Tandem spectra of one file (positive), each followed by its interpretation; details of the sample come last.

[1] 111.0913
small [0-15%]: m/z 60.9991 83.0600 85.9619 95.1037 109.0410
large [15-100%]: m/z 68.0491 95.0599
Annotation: Ion formula C6H11N2+; adduct and structure open. It comes off at 10.9 min. CE 35.
Assigned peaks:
  95.0599 = C5H7N2+ (loss of CH4)
  83.0600 = C4H7N2+ (loss of C2H4)
  68.0491 = C4H6N+ (loss of C2H5N)

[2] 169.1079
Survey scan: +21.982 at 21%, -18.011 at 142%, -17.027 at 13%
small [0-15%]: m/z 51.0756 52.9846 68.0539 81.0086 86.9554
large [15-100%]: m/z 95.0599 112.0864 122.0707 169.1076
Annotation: Likely formula C7H12N4O ([M+H]+, ion C7H13N4O+). Likely class: Carboxylic acids and derivatives. It comes off at 11.3 min. CE 35.
Ranked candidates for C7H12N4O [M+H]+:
  2-amino-N-[2-(1H-imidazol-5-yl)ethyl]acetamide, NCC(=O)NCCc1cnc[nH]1: 46%
  none of these: 54%
Assigned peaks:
  169.1076 = C7H13N4O+ (precursor)
  122.0707 = C6H8N3+ (loss of CH5NO)
  112.0864 = C5H10N3+ (loss of C2H3NO)
  95.0599 = C5H7N2+ (loss of C2H6N2O)
  81.0086 = C3HN2O+ (loss of C4H12N2)

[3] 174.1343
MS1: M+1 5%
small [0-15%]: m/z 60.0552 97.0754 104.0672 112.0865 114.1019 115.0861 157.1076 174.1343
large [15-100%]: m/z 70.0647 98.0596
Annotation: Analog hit: Arginine | N=C(N)NCCCC(N)C(=O)O | [M+H]+ | delta -0.9840 | +HN -O. (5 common, 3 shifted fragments) Formula C6H15N5O, [M+H]+. The scaffold is a hypothesis. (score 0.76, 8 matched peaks). It comes off at 11.9 min. CE 35.
Assigned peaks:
  174.1343 = C6H16N5O+ (precursor)
  157.1076 = C6H13N4O+ (loss of NH3)
  115.0861 = C5H11N2O+ (loss of CH5N3)
  114.1019 = C5H12N3+ (loss of CH4N2O)
  112.0865 = C5H10N3+ (loss of CH6N2O)
  97.0754 = C5H9N2+ (loss of CH7N3O)
  70.0647 = C4H8N+

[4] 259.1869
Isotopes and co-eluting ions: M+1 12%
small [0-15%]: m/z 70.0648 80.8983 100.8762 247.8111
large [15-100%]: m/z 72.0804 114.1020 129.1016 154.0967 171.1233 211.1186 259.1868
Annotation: Likely formula C10H22N6O2 ([M+H]+, ion C10H23N6O2+). Likely class: Carboxylic acids and derivatives. It comes off at 11.2 min. CE 35.
Assigned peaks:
  259.1868 = C10H23N6O2+ (precursor)
  171.1233 = C7H15N4O+ (loss of C3H8N2O)
  154.0967 = C7H12N3O+
  129.1016 = C6H13N2O+
  114.1020 = C5H12N3+
  72.0804 = C4H10N+
  70.0648 = C4H8N+

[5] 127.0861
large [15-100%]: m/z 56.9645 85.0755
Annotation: Likely formula C6H10N2O ([M+H]+, ion C6H11N2O+). It comes off at 11.7 min. CE 35.
Assigned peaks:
  85.0755 = C4H9N2+ (loss of C2H2O)

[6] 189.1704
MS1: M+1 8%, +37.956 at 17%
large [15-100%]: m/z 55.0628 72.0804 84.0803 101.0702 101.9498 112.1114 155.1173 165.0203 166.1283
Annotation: Likely formula C8H20N4O ([M+H]+, ion C8H21N4O+). Likely class: Carboximidic acids and derivatives. It comes off at 11.4 min. CE 35.
Ranked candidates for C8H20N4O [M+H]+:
  3-(4-aminobutylamino)propylurea, NCCCCNCCCNC(N)=O: 35%
  4-(3-aminopropylamino)butylurea, NCCCNCCCCNC(N)=O (in silico): 6%
  none of these: 59%
Assigned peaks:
  112.1114 = C7H14N+ (loss of CH7N3O)
  101.0702 = C4H9N2O+ (loss of C4H12N2)
  84.0803 = C5H10N+
  72.0804 = C4H10N+

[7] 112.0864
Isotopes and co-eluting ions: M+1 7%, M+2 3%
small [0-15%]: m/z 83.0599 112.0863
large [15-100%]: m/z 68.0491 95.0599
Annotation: C5H9N3, seen as [M+H]+. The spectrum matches Histamine, c1nc(CCN)c[nH]1 (MSI level 2). It comes off at 10.8 min. CE 35.
Assigned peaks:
  112.0863 = C5H10N3+ (precursor)
  95.0599 = C5H7N2+ (loss of NH3)
  83.0599 = C4H7N2+ (loss of CH3N)
  68.0491 = C4H6N+ (loss of CH4N2)

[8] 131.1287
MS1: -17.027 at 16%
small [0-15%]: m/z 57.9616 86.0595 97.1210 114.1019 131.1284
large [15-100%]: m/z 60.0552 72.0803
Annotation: C5H14N4, seen as [M+H]+; assigned to Agmatine, N=C(N)NCCCCN. It comes off at 11.0 min. CE 35.
Ranked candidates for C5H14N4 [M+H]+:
  Agmatine, N=C(N)NCCCCN: 93%
  none of these: 7%
Assigned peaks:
  131.1284 = C5H15N4+ (precursor)
  114.1019 = C5H12N3+ (loss of NH3)
  72.0803 = C4H10N+ from *CCCCN

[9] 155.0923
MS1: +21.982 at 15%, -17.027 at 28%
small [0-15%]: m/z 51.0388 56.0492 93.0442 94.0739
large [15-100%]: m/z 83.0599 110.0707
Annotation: Likely formula C6H10N4O ([M+H]+, ion C6H11N4O+). Likely class: Carboxylic acids and derivatives. It comes off at 11.2 min. CE 35.
Ranked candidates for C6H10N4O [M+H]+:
  2-amino-3-(1H-imidazol-5-yl)propanimidic acid, N=C(O)C(N)Cc1cnc[nH]1: 45%
  none of these: 55%
Assigned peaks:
  110.0707 = C5H8N3+ (loss of CH3NO)
  93.0442 = C5H5N2+ (loss of CH6N2O)
  83.0599 = C4H7N2+ (loss of C2H4N2O)
  56.0492 = C3H6N+ (loss of C3H5N3O)

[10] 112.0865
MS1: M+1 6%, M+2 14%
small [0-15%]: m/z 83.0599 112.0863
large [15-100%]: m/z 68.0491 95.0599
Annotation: [M+H]+, C5H9N3, NCCc1c[nH]cn1, Histamine [level 2]. (Organic nitrogen compounds > Organonitrogen compounds). It comes off at 10.9 min. CE 35.
Assigned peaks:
  112.0863 = C5H10N3+ (precursor)
  95.0599 = C5H7N2+ (loss of NH3)
  83.0599 = C4H7N2+ (loss of CH3N)
  68.0491 = C4H6N+ (loss of CH4N2)

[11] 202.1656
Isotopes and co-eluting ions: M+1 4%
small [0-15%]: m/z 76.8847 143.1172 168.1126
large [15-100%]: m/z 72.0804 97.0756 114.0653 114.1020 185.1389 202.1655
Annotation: Likely formula C8H19N5O ([M+H]+, ion C8H20N5O+). It comes off at 10.8 min. CE 35.
Ranked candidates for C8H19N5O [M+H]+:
  N=C(N)NCCCCNC(=O)CCN (in silico): 6%
  2-amino-N-[4-(diaminomethylideneamino)butyl]propanamide, CC(N)C(=O)NCCCCN=C(N)N (in silico): 4%
  CNCC(=O)NCCCCNC(=N)N (in silico): 4%
  none of these: 86%
Assigned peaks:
  202.1655 = C8H20N5O+ (precursor)
  185.1389 = C8H17N4O+ (loss of NH3)
  143.1172 = C7H15N2O+ (loss of CH5N3)
  114.1020 = C5H12N3+ (loss of C3H8N2O)
  114.0653 = C4H8N3O+ (loss of C4H12N2)
  97.0756 = C5H9N2+
  72.0804 = C4H10N+

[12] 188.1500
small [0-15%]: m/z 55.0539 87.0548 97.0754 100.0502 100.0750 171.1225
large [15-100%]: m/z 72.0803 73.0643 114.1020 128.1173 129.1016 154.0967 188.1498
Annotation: Likely formula C7H17N5O ([M+H]+, ion C7H18N5O+). Likely class: Carboxylic acids and derivatives. It comes off at 11.2 min. CE 35.
Ranked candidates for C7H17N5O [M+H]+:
  N=C(N)NCCCCNC(=O)CN (in silico): 12%
  N=C(N)NCC(=O)NCCCCN (in silico): 10%
  none of these: 78%
Assigned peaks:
  188.1498 = C7H18N5O+ (precursor)
  171.1225 = C7H15N4O+ (loss of NH3)
  129.1016 = C6H13N2O+ (loss of CH5N3)
  128.1173 = C6H14N3+ (loss of CH4N2O)
  114.1020 = C5H12N3+ (loss of C2H6N2O)
  100.0750 = C5H10NO+ (loss of C2H8N4)
  100.0502 = C3H6N3O+ (loss of C4H12N2)
  97.0754 = C5H9N2+ (loss of C2H9N3O)
  87.0548 = C3H7N2O+
  73.0643 = C4H9O+
  72.0803 = C4H10N+
  55.0539 = C4H7+

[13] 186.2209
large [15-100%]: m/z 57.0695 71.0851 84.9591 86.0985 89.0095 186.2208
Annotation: Ion formula C12H28N+; adduct and structure open. Likely class: Organonitrogen compounds. It comes off at 11.8 min. CE 35.
Assigned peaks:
  186.2208 = C12H28N+ (precursor)
  71.0851 = C5H11+
  57.0695 = C4H9+

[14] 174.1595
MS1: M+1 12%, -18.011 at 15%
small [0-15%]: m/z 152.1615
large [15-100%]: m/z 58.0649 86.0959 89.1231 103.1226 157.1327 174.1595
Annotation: Likely formula C8H19N3O ([M+H]+, ion C8H20N3O+). It comes off at 11.0 min. CE 35.
Assigned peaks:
  174.1595 = C8H20N3O+ (precursor)
  157.1327 = C8H17N2O+ (loss of NH3)
  103.1226 = C5H15N2+ (loss of C3H5NO)
  86.0959 = C5H12N+ (loss of C3H8N2O)
  58.0649 = C3H8N+

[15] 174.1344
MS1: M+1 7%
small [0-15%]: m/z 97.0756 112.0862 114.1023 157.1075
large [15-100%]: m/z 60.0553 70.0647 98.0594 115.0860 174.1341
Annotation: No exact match. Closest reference: Arginine, N=C(N)NCCCC(N)C(=O)O ([M+H]+ 175.1190), shifted by -0.9840 (+HN -O). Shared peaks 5, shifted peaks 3. So [M+H]+ of C6H15N5O. Most simply O replaced by NH (such as acid to amide), position undetermined. Treat the relationship as a lead only. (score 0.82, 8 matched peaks). It comes off at 12.0 min. CE 35.
Assigned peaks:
  174.1341 = C6H16N5O+ (precursor)
  157.1075 = C6H13N4O+ (loss of NH3)
  115.0860 = C5H11N2O+ (loss of CH5N3)
  114.1023 = C5H12N3+ (loss of CH4N2O)
  112.0862 = C5H10N3+ (loss of CH6N2O)
  97.0756 = C5H9N2+ (loss of CH7N3O)
  70.0647 = C4H8N+

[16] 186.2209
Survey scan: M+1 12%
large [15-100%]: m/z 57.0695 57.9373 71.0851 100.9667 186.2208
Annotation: Ion formula C12H28N+; adduct and structure open. Likely class: Organonitrogen compounds. It comes off at 11.8 min. CE 35.
Assigned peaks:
  186.2208 = C12H28N+ (precursor)
  71.0851 = C5H11+
  57.0695 = C4H9+

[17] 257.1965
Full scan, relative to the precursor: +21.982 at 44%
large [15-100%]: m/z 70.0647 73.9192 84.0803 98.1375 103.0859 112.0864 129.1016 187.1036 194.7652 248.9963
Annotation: Ion formula C12H25N4O2+; adduct and structure open. Likely class: Carboxylic acids and derivatives. It comes off at 10.9 min. CE 35.
Assigned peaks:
  129.1016 = C6H13N2O+
  112.0864 = C5H10N3+
  103.0859 = C4H11N2O+
  84.0803 = C5H10N+
  70.0647 = C4H8N+

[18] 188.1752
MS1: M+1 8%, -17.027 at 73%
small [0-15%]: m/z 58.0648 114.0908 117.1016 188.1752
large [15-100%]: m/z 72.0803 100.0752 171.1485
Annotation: C9H21N3O, seen as [M+H]+. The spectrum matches N1-Acetylspermidine, CC(=O)NCCCNCCCCN (MSI level 2). Compound class: Organic acids and derivatives / Carboximidic acids and derivatives. It comes off at 10.9 min. CE 35.
Assigned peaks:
  188.1752 = C9H22N3O+ (precursor)
  171.1485 = C9H19N2O+ (loss of NH3)
  117.1016 = C5H13N2O+ from *NCCCNC(C)=O
  114.0908 = C6H12NO+ (loss of C3H10N2)
  100.0752 = C5H10NO+ from *CCCNC(C)=O
  72.0803 = C4H10N+ from *CCCCN
  58.0648 = C3H8N+

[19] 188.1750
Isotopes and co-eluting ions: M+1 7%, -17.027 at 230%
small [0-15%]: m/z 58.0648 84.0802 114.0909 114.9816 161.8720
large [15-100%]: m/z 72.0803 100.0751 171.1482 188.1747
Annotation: [M+H]+ of N1-Acetylspermidine (C9H21N3O); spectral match. CC(=O)NCCCNCCCCN. Belongs to Organic acids and derivatives / Carboximidic acids and derivatives. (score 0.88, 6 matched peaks). It comes off at 10.8 min. CE 35.
Assigned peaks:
  188.1747 = C9H22N3O+ (precursor)
  171.1482 = C9H19N2O+ (loss of NH3)
  114.0909 = C6H12NO+ (loss of C3H10N2)
  100.0751 = C5H10NO+ from *CCCNC(C)=O
  84.0802 = C5H10N+
  72.0803 = C4H10N+ from *CCCCN
  58.0648 = C3H8N+

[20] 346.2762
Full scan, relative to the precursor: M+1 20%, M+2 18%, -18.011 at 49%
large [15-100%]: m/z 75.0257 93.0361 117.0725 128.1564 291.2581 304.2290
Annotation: Ion C19H40NO2S+; neutral C19H39NO2S, RDBE 1; structure open. It comes off at 12.6 min. CE 35.
Assigned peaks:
  304.2290 = C16H34NO2S+ (loss of C3H6)
  117.0725 = C6H13S+
  93.0361 = C3H9OS+
  75.0257 = C3H7S+

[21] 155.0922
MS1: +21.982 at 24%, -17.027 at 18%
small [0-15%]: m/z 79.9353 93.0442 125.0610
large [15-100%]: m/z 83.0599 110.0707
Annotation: Likely formula C6H10N4O ([M+H]+, ion C6H11N4O+). Likely class: Carboxylic acids and derivatives. It comes off at 11.2 min. CE 35.
Ranked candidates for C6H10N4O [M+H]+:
  2-amino-3-(1H-imidazol-5-yl)propanimidic acid, N=C(O)C(N)Cc1cnc[nH]1: 45%
  none of these: 55%
Assigned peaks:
  110.0707 = C5H8N3+ (loss of CH3NO)
  93.0442 = C5H5N2+ (loss of CH6N2O)
  83.0599 = C4H7N2+ (loss of C2H4N2O)

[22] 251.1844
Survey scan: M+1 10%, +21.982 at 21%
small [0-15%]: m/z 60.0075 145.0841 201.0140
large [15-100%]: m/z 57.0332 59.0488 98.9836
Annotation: Likely formula C12H26O5 ([M+H]+, ion C12H27O5+). Likely class: Organooxygen compounds. It comes off at 11.6 min. CE 35.
Ranked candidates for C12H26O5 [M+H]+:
  Tetrapropylene glycol, CC(O)COC(C)COC(C)COC(C)CO: 46%
  3-[3-[3-(3-hydroxypropoxy)propoxy]propoxy]propan-1-ol, OCCCOCCCOCCCOCCCO: 10%
  CC(O)COCC(C)OC(C)COCC(C)O: 6%
  CC(O)COC(C)COCC(C)OCC(C)O: 6%
  1-[2-[2-(2-hydroxypropoxy)propoxy]propoxy]propan-2-ol, CC(O)COCC(C)OCC(C)OCC(C)O: 6%
  none of these: 26%
Assigned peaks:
  59.0488 = C3H7O+
  57.0332 = C3H5O+

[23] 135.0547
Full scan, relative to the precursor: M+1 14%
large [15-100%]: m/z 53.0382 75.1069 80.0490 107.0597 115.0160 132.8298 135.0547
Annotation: Ion formula C7H7N2O+; adduct and structure open. It comes off at 14.9 min. CE 35.
Assigned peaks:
  135.0547 = C7H7N2O+ (precursor)
  107.0597 = C6H7N2+ (loss of CO)
  80.0490 = C5H6N+ (loss of C2HNO)
  53.0382 = C4H5+ (loss of C3H2N2O)

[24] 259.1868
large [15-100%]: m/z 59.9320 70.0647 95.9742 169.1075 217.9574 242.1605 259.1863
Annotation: Likely formula C10H22N6O2 ([M+H]+, ion C10H23N6O2+). Likely class: Carboxylic acids and derivatives. It comes off at 11.0 min. CE 35.
Ranked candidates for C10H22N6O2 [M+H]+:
  CCNC(=O)CNC(=O)C(N)CCCN=C(N)N (in silico): 10%
  none of these: 90%
Assigned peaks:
  259.1863 = C10H23N6O2+ (precursor)
  242.1605 = C10H20N5O2+ (loss of NH3)
  169.1075 = C7H13N4O+ (loss of C3H10N2O)
  70.0647 = C4H8N+

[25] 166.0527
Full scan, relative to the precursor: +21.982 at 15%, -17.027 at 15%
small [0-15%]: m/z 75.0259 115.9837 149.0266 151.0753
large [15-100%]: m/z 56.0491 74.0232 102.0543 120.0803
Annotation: [M+H]+ of Methionine sulfoxide (C5H11NO3S); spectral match. S(C)(=O)CCC(N)C(=O)O. (Organic acids and derivatives > Carboxylic acids and derivatives). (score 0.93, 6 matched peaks). It comes off at 10.8 min. CE 35.
Assigned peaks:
  149.0266 = C5H9O3S+ (loss of NH3)
  102.0543 = C4H8NO2+ from *CCC(N)C(=O)O
  74.0232 = C2H4NO2+ (loss of C3H8OS)
  56.0491 = C3H6N+

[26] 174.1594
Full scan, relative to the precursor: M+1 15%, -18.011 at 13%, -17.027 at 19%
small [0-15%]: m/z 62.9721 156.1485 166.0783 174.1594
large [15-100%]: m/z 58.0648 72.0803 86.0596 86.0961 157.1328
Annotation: Likely formula C8H19N3O ([M+H]+, ion C8H20N3O+). It comes off at 11.1 min. CE 35.
Ranked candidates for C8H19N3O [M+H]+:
  N-[3-(4-aminobutylamino)propyl]formamide, NCCCCNCCCNC=O (in silico): 9%
  NCCCCN(C=O)CCCN (in silico): 6%
  NCCCNCCCCNC=O (in silico): 3%
  none of these: 82%
Assigned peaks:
  174.1594 = C8H20N3O+ (precursor)
  157.1328 = C8H17N2O+ (loss of NH3)
  156.1485 = C8H18N3+ (loss of H2O)
  86.0961 = C5H12N+ (loss of C3H8N2O)
  86.0596 = C4H8NO+ (loss of C4H12N2)
  72.0803 = C4H10N+
  58.0648 = C3H8N+

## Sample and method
Species: Homo sapiens
Mass spectrometer: Obitrap ID-X Tribrid
Time: 2-10 days (fresh, pre-placement)
Decomposition stage: Fresh
Method: HILIC, positive ESI, metabolomics
Clinical group: deceased body donor
Material: tibial bone
Title: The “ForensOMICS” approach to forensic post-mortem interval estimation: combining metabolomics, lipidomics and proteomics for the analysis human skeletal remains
